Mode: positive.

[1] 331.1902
picco 81.071: 11 (C6H9+)
picco 95.086: 12 (C7H11+)
picco 105.070: 9 (C8H9+)
picco 107.086: 12 (C8H11+)
picco 109.101: 9 (C8H13+)
picco 119.086: 11 (C9H11+)
picco 121.101: 9 (C9H13+)
picco 133.101: 10 (C10H13+)
picco 143.086: 9 (C11H11+)
picco 145.101: 11
picco 157.101: 12 (C12H13+)
picco 159.117: 8 (C12H15+)
picco 169.101: 9 (C13H13+)
picco 171.117: 13 (C13H15+)
picco 183.117: 13 (C14H15+)
picco 185.132: 9
picco 197.132: 14 (C15H17+)
picco 199.148: 12 (C15H19+)
picco 211.148: 9 (C16H19+)
picco 239.180: 43 (C18H23+)
picco 241.195: 100 (C18H25+)
picco 253.159: 10 (C18H21O+)
picco 267.175: 11 (C19H23O+)
picco 271.170: 13 (C18H23O2+)
picco 285.184: 32
picco 295.170: 9 (C20H23O2+)
picco 313.180: 41 (C20H25O3+)
picco 331.191: 61 (C20H27O4+ (precursor))
Annotation?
The ion is C20H27O4+. Estimated probability 1.00. Retention time: 9.9 min.

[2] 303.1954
picco 95.086: 16 (C7H11+)
picco 107.086: 12 (C8H11+)
picco 109.101: 12 (C8H13+)
picco 119.086: 17 (C9H11+)
picco 121.101: 14 (C9H13+)
picco 123.080: 13 (C8H11O+)
picco 131.086: 11 (C10H11+)
picco 133.101: 17 (C10H13+)
picco 145.101: 13
picco 147.117: 15 (C11H15+)
picco 151.075: 15 (C9H11O2+)
picco 157.101: 13 (C12H13+)
picco 159.117: 18 (C12H15+)
picco 161.096: 17 (C11H13O+)
picco 173.096: 13 (C12H13O+)
picco 173.132: 11 (C13H17+)
picco 183.117: 13 (C14H15+)
picco 185.132: 12 (C14H17+)
picco 187.112: 12 (C13H15O+)
picco 197.132: 13 (C15H17+)
picco 203.107: 24 (C13H15O2+)
picco 239.180: 13 (C18H23+)
picco 243.139: 16 (C16H19O2+)
picco 243.174: 14 (C17H23O+)
picco 257.190: 25
picco 285.149: 16
picco 285.185: 42 (C19H25O2+)
picco 303.196: 100 (C19H27O3+ (precursor))
Identity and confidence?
The ion is C19H27O3+. Estimated probability 1.00. Retention time: 9.9 min.

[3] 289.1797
picco 93.071: 13 (C7H9+)
picco 95.086: 14 (C7H11+)
picco 105.070: 14 (C8H9+)
picco 107.086: 14 (C8H11+)
picco 109.065: 14 (C7H9O+)
picco 109.102: 17 (C8H13+)
picco 119.086: 18 (C9H11+)
picco 121.101: 23 (C9H13+)
picco 133.101: 17 (C10H13+)
picco 135.081: 13 (C9H11O+)
picco 145.101: 15
picco 149.097: 17 (C10H13O+)
picco 157.102: 17 (C12H13+)
picco 159.117: 23 (C12H15+)
picco 161.096: 13 (C11H13O+)
picco 171.116: 14
picco 173.097: 15 (C12H13O+)
picco 173.133: 17 (C13H17+)
picco 187.112: 18 (C13H15O+)
picco 187.148: 15 (C14H19+)
picco 225.164: 13 (C17H21+)
picco 229.123: 17 (C15H17O2+)
picco 229.158: 25
picco 231.138: 16 (C15H19O2+)
picco 243.175: 23 (C17H23O+)
picco 271.134: 16
picco 271.170: 67 (C18H23O2+)
picco 289.180: 100 (C18H25O3+ (precursor))
Identity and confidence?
The ion is C18H25O3+. Estimated probability 0.98. Retention time: 9.9 min.
Structure candidates for C18H24O3 [M+H]+, most likely first: CC(=O)C=CC=C(C)C=CC1=C(C)C(=O)C(O)CC1(C)C 26% | Hynapene B, CC1=C(C=CC=CC(=O)O)C2C(C)CC(C)CC2CC1=O 3% | none of these 71%

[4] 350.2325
picco 81.071: 29 (C6H9+)
picco 93.070: 10 (C7H9+)
picco 95.086: 22 (C7H11+)
picco 107.086: 15 (C8H11+)
picco 109.102: 72 (C8H13+)
picco 112.112: 13
picco 119.086: 17 (C9H11+)
picco 121.102: 17 (C9H13+)
picco 133.101: 51 (C10H13+)
picco 135.117: 17 (C10H15+)
picco 143.155: 10
picco 159.117: 12 (C12H15+)
picco 171.117: 11 (C13H15+)
picco 173.132: 11 (C13H17+)
picco 179.107: 63 (C11H15O2+)
picco 187.148: 10 (C14H19+)
picco 231.138: 15
picco 259.133: 14
picco 269.189: 21
picco 271.206: 11 (C19H27O+)
picco 273.185: 13 (C18H25O2+)
picco 287.200: 100 (C19H27O2+)
picco 297.184: 15
picco 315.159: 13
picco 315.195: 89 (C20H27O3+)
picco 333.169: 17
picco 333.206: 73 (C20H29O4+)
picco 350.232: 12 (C20H32NO4+ (precursor))
Annotation?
The ion is C20H32NO4+. Estimated probability 1.00. Retention time: 9.9 min.

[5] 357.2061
picco 81.070: 10 (C6H9+)
picco 93.071: 15 (C7H9+)
picco 95.086: 14 (C7H11+)
picco 105.070: 11 (C8H9+)
picco 107.086: 15 (C8H11+)
picco 109.065: 11 (C7H9O+)
picco 109.102: 14 (C8H13+)
picco 119.086: 17 (C9H11+)
picco 121.101: 11 (C9H13+)
picco 123.081: 13 (C8H11O+)
picco 133.101: 14 (C10H13+)
picco 135.117: 12 (C10H15+)
picco 145.101: 11
picco 157.101: 13 (C12H13+)
picco 159.117: 17 (C12H15+)
picco 171.117: 12 (C13H15+)
picco 173.097: 9 (C12H13O+)
picco 173.133: 10 (C13H17+)
picco 183.117: 12 (C14H15+)
picco 187.112: 10 (C13H15O+)
picco 195.117: 10 (C15H15+)
picco 209.133: 12 (C16H17+)
picco 297.185: 23 (C20H25O2+)
picco 311.200: 18 (C21H27O2+)
picco 339.155: 11
picco 339.196: 28 (C22H27O3+)
picco 339.232: 9
picco 357.205: 100 (C22H29O4+ (precursor))
Identity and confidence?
The ion is C22H29O4+. Estimated probability 1.00. Retention time: 10.0 min.

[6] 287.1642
picco 81.070: 8 (C6H9+)
picco 93.070: 17 (C7H9+)
picco 95.086: 18 (C7H11+)
picco 109.102: 12 (C8H13+)
picco 119.086: 9 (C9H11+)
picco 121.101: 14 (C9H13+)
picco 123.081: 9 (C8H11O+)
picco 133.101: 10 (C10H13+)
picco 137.096: 11 (C9H13O+)
picco 145.101: 8
picco 147.080: 8 (C10H11O+)
picco 149.060: 30 (C9H9O2+)
picco 157.101: 12 (C12H13+)
picco 161.096: 8 (C11H13O+)
picco 165.091: 64 (C10H13O2+)
picco 171.081: 8 (C12H11O+)
picco 171.117: 13 (C13H15+)
picco 175.112: 9 (C12H15O+)
picco 183.117: 8 (C14H15+)
picco 185.133: 9 (C14H17+)
picco 189.091: 14 (C12H13O2+)
picco 227.143: 16 (C16H19O+)
picco 229.123: 9 (C15H17O2+)
picco 241.158: 13
picco 245.153: 21
picco 269.154: 21 (C18H21O2+)
picco 269.190: 11
picco 287.164: 100 (C18H23O3+ (precursor))
Which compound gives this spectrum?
The ion is C18H23O3+. Estimated probability 0.99. Retention time: 10.0 min.

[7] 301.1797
picco 81.071: 11 (C6H9+)
picco 95.086: 15 (C7H11+)
picco 107.086: 13 (C8H11+)
picco 109.102: 12 (C8H13+)
picco 119.086: 16 (C9H11+)
picco 121.102: 12 (C9H13+)
picco 131.086: 10 (C10H11+)
picco 133.102: 15 (C10H13+)
picco 135.081: 11 (C9H11O+)
picco 145.101: 14
picco 157.101: 15 (C12H13+)
picco 159.117: 13 (C12H15+)
picco 161.096: 13 (C11H13O+)
picco 171.117: 14 (C13H15+)
picco 185.133: 12 (C14H17+)
picco 199.112: 11 (C14H15O+)
picco 213.128: 11 (C15H17O+)
picco 223.148: 12 (C17H19+)
picco 227.144: 10 (C16H19O+)
picco 237.163: 11
picco 241.122: 13
picco 241.158: 20
picco 255.174: 25 (C18H23O+)
picco 265.158: 10
picco 283.133: 14
picco 283.170: 35 (C19H23O2+)
picco 283.206: 13
picco 301.180: 100 (C19H25O3+ (precursor))
Annotation?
The ion is C19H25O3+. Estimated probability 0.99. Retention time: 10.0 min.

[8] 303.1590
picco 81.071: 21 (C6H9+)
picco 95.086: 34 (C7H11+)
picco 107.086: 24 (C8H11+)
picco 109.102: 42 (C8H13+)
picco 119.086: 27 (C9H11+)
picco 121.102: 22 (C9H13+)
picco 133.101: 21 (C10H13+)
picco 137.096: 31 (C9H13O+)
picco 145.101: 22
picco 147.117: 20 (C11H15+)
picco 157.101: 22 (C12H13+)
picco 159.081: 25 (C11H11O+)
picco 159.117: 24 (C12H15+)
picco 165.091: 32 (C10H13O2+)
picco 169.101: 20 (C13H13+)
picco 173.133: 21 (C13H17+)
picco 183.117: 22 (C14H15+)
picco 187.111: 26 (C13H15O+)
picco 215.143: 64 (C15H19O+)
picco 217.122: 50 (C14H17O2+)
picco 225.128: 21 (C16H17O+)
picco 243.138: 51 (C16H19O2+)
picco 243.175: 24
picco 257.155: 31 (C17H21O2+)
picco 257.189: 30
picco 285.149: 36 (C18H21O3+)
picco 285.185: 60
picco 303.160: 100 (C18H23O4+ (precursor))
What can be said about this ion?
The ion is C18H23O4+. Estimated probability 0.99. Retention time: 10.0 min.

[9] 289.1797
picco 95.086: 16 (C7H11+)
picco 99.045: 15 (C5H7O2+)
picco 105.070: 13 (C8H9+)
picco 107.086: 16 (C8H11+)
picco 109.065: 12 (C7H9O+)
picco 109.102: 15 (C8H13+)
picco 119.086: 20 (C9H11+)
picco 121.102: 17 (C9H13+)
picco 123.081: 11 (C8H11O+)
picco 133.101: 17 (C10H13+)
picco 135.081: 13 (C9H11O+)
picco 145.101: 21
picco 147.117: 12 (C11H15+)
picco 159.117: 18 (C12H15+)
picco 161.096: 12 (C11H13O+)
picco 171.118: 15 (C13H15+)
picco 173.096: 13 (C12H13O+)
picco 173.133: 12 (C13H17+)
picco 185.133: 16 (C14H17+)
picco 211.148: 13 (C16H19+)
picco 215.144: 13 (C15H19O+)
picco 229.123: 13 (C15H17O2+)
picco 229.158: 27 (C16H21O+)
picco 231.138: 87 (C15H19O2+)
picco 243.174: 22
picco 271.170: 57 (C18H23O2+)
picco 271.206: 14
picco 289.180: 100 (C18H25O3+ (precursor))
Which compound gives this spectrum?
The ion is C18H25O3+. Estimated probability 1.00. Retention time: 10.1 min.

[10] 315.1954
picco 81.071: 15 (C6H9+)
picco 93.071: 12 (C7H9+)
picco 95.086: 16 (C7H11+)
picco 107.086: 17 (C8H11+)
picco 109.065: 11 (C7H9O+)
picco 109.101: 12 (C8H13+)
picco 121.102: 16 (C9H13+)
picco 133.101: 14 (C10H13+)
picco 145.102: 13
picco 157.101: 13 (C12H13+)
picco 159.117: 14 (C12H15+)
picco 171.117: 20 (C13H15+)
picco 173.133: 13 (C13H17+)
picco 183.117: 12 (C14H15+)
picco 187.112: 19 (C13H15O+)
picco 199.112: 11 (C14H15O+)
picco 209.132: 13
picco 213.128: 16 (C15H17O+)
picco 241.123: 14 (C16H17O2+)
picco 251.179: 11 (C19H23+)
picco 255.138: 13 (C17H19O2+)
picco 255.174: 14 (C18H23O+)
picco 269.190: 31 (C19H25O+)
picco 283.136: 12
picco 283.170: 11 (C19H23O2+)
picco 297.149: 11
picco 297.185: 45 (C20H25O2+)
picco 315.196: 100 (C20H27O3+ (precursor))
What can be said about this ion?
The ion is C20H27O3+. Likely class: Prenol lipids. Estimated probability 1.00. Retention time: 10.1 min.

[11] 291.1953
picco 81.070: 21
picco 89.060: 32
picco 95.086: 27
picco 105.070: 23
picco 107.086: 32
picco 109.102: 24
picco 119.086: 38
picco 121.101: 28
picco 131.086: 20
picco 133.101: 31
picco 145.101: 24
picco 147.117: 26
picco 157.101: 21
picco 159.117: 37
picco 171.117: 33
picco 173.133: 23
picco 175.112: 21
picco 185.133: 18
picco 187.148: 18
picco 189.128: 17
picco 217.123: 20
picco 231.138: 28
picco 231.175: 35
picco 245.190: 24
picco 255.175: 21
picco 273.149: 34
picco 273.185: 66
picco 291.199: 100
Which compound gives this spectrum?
No confident match or formula. Retention time: 10.2 min.

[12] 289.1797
picco 85.029: 15 (C4H5O2+)
picco 95.086: 11 (C7H11+)
picco 105.070: 12 (C8H9+)
picco 107.086: 17 (C8H11+)
picco 109.065: 14 (C7H9O+)
picco 119.086: 13 (C9H11+)
picco 121.101: 35 (C9H13+)
picco 133.101: 13 (C10H13+)
picco 145.101: 18
picco 147.117: 10 (C11H15+)
picco 149.096: 11 (C10H13O+)
picco 159.117: 13 (C12H15+)
picco 161.096: 11 (C11H13O+)
picco 163.112: 10 (C11H15O+)
picco 171.117: 14 (C13H15+)
picco 173.096: 13 (C12H13O+)
picco 187.112: 11 (C13H15O+)
picco 187.148: 16 (C14H19+)
picco 189.127: 13 (C13H17O+)
picco 191.107: 13 (C12H15O2+)
picco 201.128: 13 (C14H17O+)
picco 205.122: 10 (C13H17O2+)
picco 215.143: 10 (C15H19O+)
picco 229.159: 31 (C16H21O+)
picco 243.174: 17 (C17H23O+)
picco 271.170: 30 (C18H23O2+)
picco 271.205: 10
picco 289.180: 100 (C18H25O3+ (precursor))
What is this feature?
The ion is C18H25O3+. Estimated probability 1.00. Retention time: 10.2 min.

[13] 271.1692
picco 95.086: 14 (C7H11+)
picco 105.034: 72 (C7H5O+)
picco 105.070: 10 (C8H9+)
picco 107.086: 9 (C8H11+)
picco 109.101: 8 (C8H13+)
picco 119.086: 14 (C9H11+)
picco 121.101: 8 (C9H13+)
picco 133.101: 14 (C10H13+)
picco 141.069: 9 (C11H9+)
picco 145.101: 11
picco 155.085: 13 (C12H11+)
picco 157.101: 17 (C12H13+)
picco 161.096: 15 (C11H13O+)
picco 169.101: 12 (C13H13+)
picco 171.117: 16 (C13H15+)
picco 173.096: 8 (C12H13O+)
picco 183.117: 13 (C14H15+)
picco 187.148: 8 (C14H19+)
picco 197.133: 51 (C15H17+)
picco 211.113: 11 (C15H15O+)
picco 211.148: 23 (C16H19+)
picco 213.127: 8 (C15H17O+)
picco 215.108: 9 (C14H15O2+)
picco 217.159: 19 (C15H21O+)
picco 225.164: 23 (C17H21+)
picco 229.158: 10
picco 253.159: 31 (C18H21O+)
picco 271.169: 100 (C18H23O2+ (precursor))
Which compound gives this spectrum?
The ion is C18H23O2+. Estimated probability 1.00. Retention time: 10.2 min.

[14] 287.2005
picco 81.071: 15 (C6H9+)
picco 93.070: 9 (C7H9+)
picco 95.086: 14 (C7H11+)
picco 105.070: 11 (C8H9+)
picco 107.086: 12 (C8H11+)
picco 109.102: 8 (C8H13+)
picco 119.086: 10 (C9H11+)
picco 121.101: 11 (C9H13+)
picco 133.101: 18 (C10H13+)
picco 135.081: 9 (C9H11O+)
picco 145.101: 10
picco 147.117: 9 (C11H15+)
picco 157.101: 16 (C12H13+)
picco 159.117: 12 (C12H15+)
picco 171.117: 14 (C13H15+)
picco 173.133: 9 (C13H17+)
picco 185.132: 15 (C14H17+)
picco 187.112: 10 (C13H15O+)
picco 199.112: 8 (C14H15O+)
picco 199.148: 11 (C15H19+)
picco 213.128: 15 (C15H17O+)
picco 227.143: 20 (C16H19O+)
picco 227.180: 9 (C17H23+)
picco 231.102: 14
picco 241.159: 16 (C17H21O+)
picco 269.154: 23
picco 269.190: 27 (C19H25O+)
picco 287.201: 100 (C19H27O2+ (precursor))
What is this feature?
The ion is C19H27O2+. Estimated probability 1.00. Retention time: 10.2 min.

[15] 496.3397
picco 86.097: 19 (C5H12N+)
picco 104.107: 85 (C5H14NO+)
picco 125.000: 8 (C2H6O4P+)
picco 184.073: 100 (C5H15NO4P+)
picco 478.329: 9 (C24H49NO6P+)
picco 496.340: 20 (C24H51NO7P+ (precursor))
What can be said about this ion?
lysophosphatidylcholine; LPC 16:0; C24H50NO7P; [M+H]+. Retention time: 10.2 min.

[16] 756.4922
picco 81.071: 9 (C6H9+)
picco 85.102: 9 (C6H13+)
picco 95.086: 16 (C7H11+)
picco 109.102: 10 (C8H13+)
picco 123.117: 5 (C9H15+)
picco 184.074: 6
picco 211.205: 12 (C14H27O+)
picco 229.216: 3
picco 285.242: 100 (C17H33O3+)
picco 437.218: 3
picco 495.441: 35 (C31H59O4+)
picco 511.257: 10 (C23H43O10S+)
Which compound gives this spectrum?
Head-group and chain ions give sulfoquinovosyldiacylglycerol: SQDG 14:0_14:0, C37H70O12S, [M+NH4]+. The spectrum gives chain length, not branching or attachment site. Retention time: 10.3 min.

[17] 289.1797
picco 81.071: 5 (C6H9+)
picco 93.071: 5 (C7H9+)
picco 95.086: 11 (C7H11+)
picco 105.070: 5 (C8H9+)
picco 107.086: 9 (C8H11+)
picco 109.101: 7 (C8H13+)
picco 119.086: 7 (C9H11+)
picco 121.101: 10 (C9H13+)
picco 133.101: 5 (C10H13+)
picco 135.081: 9 (C9H11O+)
picco 145.101: 7
picco 147.117: 5 (C11H15+)
picco 159.117: 8 (C12H15+)
picco 171.117: 6 (C13H15+)
picco 173.096: 7 (C12H13O+)
picco 173.133: 7 (C13H17+)
picco 187.112: 6 (C13H15O+)
picco 189.091: 6 (C12H13O2+)
picco 201.128: 5 (C14H17O+)
picco 213.128: 8 (C15H17O+)
picco 215.143: 5 (C15H19O+)
picco 229.158: 11
picco 243.175: 7 (C17H23O+)
picco 253.158: 6 (C18H21O+)
picco 261.184: 6
picco 271.170: 13 (C18H23O2+)
picco 271.206: 4
picco 289.181: 100 (C18H25O3+ (precursor))
What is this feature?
The ion is C18H25O3+. Estimated probability 1.00. Retention time: 10.3 min.

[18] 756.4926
picco 81.071: 7 (C6H9+)
picco 85.102: 7 (C6H13+)
picco 95.086: 14 (C7H11+)
picco 97.102: 4 (C7H13+)
picco 109.102: 9 (C8H13+)
picco 123.117: 4 (C9H15+)
picco 184.074: 7
picco 191.001: 4
picco 211.206: 10 (C14H27O+)
picco 229.216: 5 (C14H29O2+)
picco 285.242: 100 (C17H33O3+)
picco 437.221: 3
picco 495.441: 34 (C31H59O4+)
picco 511.257: 9 (C23H43O10S+)
Best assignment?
[M+NH4]+ of SQDG 14:0_14:0, C37H70O12S (rule-based lipid annotation). Retention time: 10.4 min.

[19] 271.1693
picco 95.086: 5 (C7H11+)
picco 107.086: 5 (C8H11+)
picco 109.065: 6 (C7H9O+)
picco 109.102: 6 (C8H13+)
picco 119.086: 6 (C9H11+)
picco 125.096: 6 (C8H13O+)
picco 133.065: 5 (C9H9O+)
picco 133.101: 6 (C10H13+)
picco 137.097: 9 (C9H13O+)
picco 145.101: 5
picco 147.117: 5 (C11H15+)
picco 157.101: 8 (C12H13+)
picco 159.117: 5 (C12H15+)
picco 161.096: 10 (C11H13O+)
picco 169.101: 9 (C13H13+)
picco 171.117: 8 (C13H15+)
picco 173.097: 6 (C12H13O+)
picco 183.117: 8 (C14H15+)
picco 185.133: 6 (C14H17+)
picco 187.112: 6 (C13H15O+)
picco 197.133: 6 (C15H17+)
picco 211.148: 16 (C16H19+)
picco 213.128: 10 (C15H17O+)
picco 215.107: 11 (C14H15O2+)
picco 225.163: 15
picco 229.159: 8 (C16H21O+)
picco 253.159: 16 (C18H21O+)
picco 271.169: 100 (C18H23O2+ (precursor))
What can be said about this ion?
The ion is C18H23O2+. Estimated probability 1.00. Retention time: 10.4 min.

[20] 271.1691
picco 95.050: 6 (C6H7O+)
picco 95.086: 5 (C7H11+)
picco 109.065: 7 (C7H9O+)
picco 121.101: 4 (C9H13+)
picco 123.081: 6 (C8H11O+)
picco 133.101: 16 (C10H13+)
picco 145.102: 5
picco 149.096: 7 (C10H13O+)
picco 151.075: 35 (C9H11O2+)
picco 157.101: 5 (C12H13+)
picco 169.101: 11 (C13H13+)
picco 171.117: 9 (C13H15+)
picco 173.096: 6 (C12H13O+)
picco 173.133: 6 (C13H17+)
picco 183.117: 5 (C14H15+)
picco 185.133: 5 (C14H17+)
picco 187.112: 8 (C13H15O+)
picco 196.125: 5 (C15H16+•)
picco 197.096: 14 (C14H13O+)
picco 211.113: 4 (C15H15O+)
picco 211.148: 15 (C16H19+)
picco 213.128: 8 (C15H17O+)
picco 215.107: 8 (C14H15O2+)
picco 225.164: 9 (C17H21+)
picco 229.122: 4
picco 229.158: 5
picco 253.159: 11 (C18H21O+)
picco 271.169: 100 (C18H23O2+ (precursor))
Best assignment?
The ion is C18H23O2+. Estimated probability 0.99. Retention time: 10.5 min.

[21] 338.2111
picco 95.086: 3 (C7H11+)
picco 97.101: 2
picco 109.102: 4 (C8H13+)
picco 123.117: 4 (C9H15+)
picco 133.101: 2
picco 134.060: 2
picco 135.117: 2
picco 187.148: 4 (C14H19+)
picco 246.128: 3
picco 264.175: 3 (C19H22N+)
picco 287.167: 3
picco 292.205: 5
picco 294.222: 66 (C21H28N+)
picco 302.190: 11
picco 310.217: 12 (C21H28NO+)
picco 320.201: 49 (C22H26NO+)
picco 338.212: 100 (C22H28NO2+ (precursor))
Annotation?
The ion is C22H28NO2+. Estimated probability 1.00. Retention time: 10.6 min.

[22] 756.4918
picco 81.071: 8 (C6H9+)
picco 85.102: 7 (C6H13+)
picco 95.086: 15 (C7H11+)
picco 97.102: 5 (C7H13+)
picco 109.102: 10 (C8H13+)
picco 123.117: 4 (C9H15+)
picco 184.073: 5
picco 191.001: 4 (C6H7O5S+)
picco 211.206: 11 (C14H27O+)
picco 229.216: 5 (C14H29O2+)
picco 285.243: 100 (C17H33O3+)
picco 495.441: 35 (C31H59O4+)
picco 511.259: 11 (C23H43O10S+)
Annotation?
sulfoquinovosyldiacylglycerol; SQDG 14:0_14:0; C37H70O12S; [M+NH4]+. Retention time: 10.6 min.

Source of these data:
Source given for the study: environmental samples
Instrument: Q Exactive
Preparation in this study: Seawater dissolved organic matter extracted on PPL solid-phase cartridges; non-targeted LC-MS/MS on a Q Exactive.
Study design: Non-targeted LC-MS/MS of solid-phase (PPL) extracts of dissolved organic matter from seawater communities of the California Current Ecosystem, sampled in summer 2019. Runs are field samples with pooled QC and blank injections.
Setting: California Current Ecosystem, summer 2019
Extract: PPL solid-phase extraction
Material: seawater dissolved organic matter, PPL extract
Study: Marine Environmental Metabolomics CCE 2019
